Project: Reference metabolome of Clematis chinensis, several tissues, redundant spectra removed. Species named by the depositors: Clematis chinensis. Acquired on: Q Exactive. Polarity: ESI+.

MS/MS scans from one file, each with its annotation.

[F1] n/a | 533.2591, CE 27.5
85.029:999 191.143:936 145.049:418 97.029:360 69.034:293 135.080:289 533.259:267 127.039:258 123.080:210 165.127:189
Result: Ion formula C25H41O12+; adduct and structure open. (p = 0.98).
Assigned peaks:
  533.259 C25H41O12+ precursor
  191.143 C13H19O+
  165.127 C11H17O+
  145.049 C6H9O4+
  135.080 C9H11O+
  127.039 C6H7O3+
  123.080 C8H11O+
  97.029 C5H5O2+
  85.029 C4H5O2+
  69.034 C4H5O+

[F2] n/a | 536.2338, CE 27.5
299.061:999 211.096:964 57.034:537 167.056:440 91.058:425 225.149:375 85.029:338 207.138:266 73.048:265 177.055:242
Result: Likely formula C23H34O13 ([M+NH4]+, ion C23H38NO13+). (p = 0.95).
Assigned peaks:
  299.061 C9H15O11+
  225.149 C13H21O3+
  211.096 C11H15O4+
  207.138 C13H19O2+
  177.055 C10H9O3+
  167.056 C5H11O6+
  85.029 C4H5O2+
  57.034 C3H5O+

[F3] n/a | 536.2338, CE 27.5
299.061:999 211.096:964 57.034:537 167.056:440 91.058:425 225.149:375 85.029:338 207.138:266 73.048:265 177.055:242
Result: Likely formula C23H34O13 ([M+NH4]+, ion C23H38NO13+). (p = 0.95).
Assigned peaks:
  299.061 C9H15O11+
  225.149 C13H21O3+
  211.096 C11H15O4+
  207.138 C13H19O2+
  177.055 C10H9O3+
  167.056 C5H11O6+
  85.029 C4H5O2+
  57.034 C3H5O+

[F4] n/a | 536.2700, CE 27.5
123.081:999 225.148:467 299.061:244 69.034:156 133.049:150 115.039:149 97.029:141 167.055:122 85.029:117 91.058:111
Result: Likely formula C24H38O12 ([M+NH4]+, ion C24H42NO12+). (p = 0.92).
Assigned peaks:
  299.061 C9H15O11+
  225.148 C13H21O3+
  167.055 C5H11O6+
  133.049 C5H9O4+
  123.081 C8H11O+
  115.039 C5H7O3+
  97.029 C5H5O2+
  85.029 C4H5O2+
  69.034 C4H5O+

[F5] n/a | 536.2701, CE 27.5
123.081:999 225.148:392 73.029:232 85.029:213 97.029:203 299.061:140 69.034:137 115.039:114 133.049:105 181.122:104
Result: Likely formula C24H38O12 ([M+NH4]+, ion C24H42NO12+). (p = 0.95).
Assigned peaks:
  299.061 C9H15O11+
  225.148 C13H21O3+
  181.122 C11H17O2+
  133.049 C5H9O4+
  123.081 C8H11O+
  115.039 C5H7O3+
  97.029 C5H5O2+
  85.029 C4H5O2+
  73.029 C3H5O2+
  69.034 C4H5O+

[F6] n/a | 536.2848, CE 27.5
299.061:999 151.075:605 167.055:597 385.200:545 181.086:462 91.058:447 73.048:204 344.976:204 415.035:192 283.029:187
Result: No annotation.

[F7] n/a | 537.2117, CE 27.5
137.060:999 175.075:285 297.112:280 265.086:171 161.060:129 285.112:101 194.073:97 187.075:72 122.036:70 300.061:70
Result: Ion formula C30H33O9+; adduct and structure open. (p = 0.99).
Assigned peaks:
  297.112 C18H17O4+
  285.112 C17H17O4+
  265.086 C17H13O3+
  187.075 C12H11O2+
  175.075 C11H11O2+
  161.060 C10H9O2+
  137.060 C8H9O2+

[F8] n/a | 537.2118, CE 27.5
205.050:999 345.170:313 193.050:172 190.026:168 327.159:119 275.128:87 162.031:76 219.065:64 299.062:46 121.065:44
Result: Unassigned.
